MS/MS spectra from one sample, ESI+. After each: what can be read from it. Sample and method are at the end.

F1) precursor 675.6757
338.3428 100 = C22H44NO+
321.3158 35 = C22H41O+
339.3446 25
385.2376 25
673.5234 17
303.3055 16 = C22H39+
611.4317 12
322.3194 10
226.9521 8
83.0860 7 = C6H11+
111.1173 7 = C8H15+
313.2205 7
304.3096 6
212.2024 4
295.2109 4
226.2171 4
282.2834 4
250.1779 4
149.1316 4
97.1019 4
247.2403 3
268.2640 3
What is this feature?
The ion is C44H87N2O2+. Eluted at 39.2 min.

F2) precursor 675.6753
338.3427 100 = C22H44NO+
321.3154 34 = C22H41O+
339.3452 24
385.2400 23
303.3055 20 = C22H39+
673.5230 13
313.2195 9
226.9514 9
611.4291 9
304.3087 8
322.3186 7
212.2027 5
295.2088 5
250.1778 5
270.9803 5
81.0697 4 = C6H9+
95.0849 4 = C7H11+
97.1017 4
89.0596 4
268.2640 3
612.4376 3
254.2480 3
Which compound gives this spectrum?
The ion is C44H87N2O2+. Eluted at 39.2 min.

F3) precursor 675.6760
338.3427 100 = C22H44NO+
321.3157 30 = C22H41O+
339.3456 24
303.3052 22 = C22H39+
385.2398 21
611.4286 12
322.3194 11
313.2194 8
673.5253 7
111.1169 7 = C8H15+
226.9520 7
270.9785 6
282.2810 5
295.2108 5
135.1179 4 = C10H15+
254.2481 4 = C16H32NO+
83.0855 4
268.2646 4
250.1791 4
198.1851 4
95.0861 4
242.9277 3
What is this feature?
The ion is C44H87N2O2+. Eluted at 39.3 min.

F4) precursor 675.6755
338.3420 100 = C22H44NO+
321.3162 43 = C22H41O+
385.2383 29
339.3462 25
303.3060 19 = C22H39+
611.4299 16
322.3209 10
313.2195 10
111.1171 8 = C8H15+
304.3077 7
97.1013 7 = C7H13+
226.9530 6
242.9458 6
612.4323 6
673.5250 6
340.3496 6
95.0856 6 = C7H11+
314.2241 5
114.0939 4
250.1786 4
327.2353 4
240.2337 4
Which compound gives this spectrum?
The ion is C44H87N2O2+. Eluted at 39.3 min.

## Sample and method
Organism: Pseudomonas putida
Acquired on: maXis
Preparation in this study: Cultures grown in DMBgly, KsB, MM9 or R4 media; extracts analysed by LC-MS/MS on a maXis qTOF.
Strain: BW11M1
Medium: DMBgly
Study: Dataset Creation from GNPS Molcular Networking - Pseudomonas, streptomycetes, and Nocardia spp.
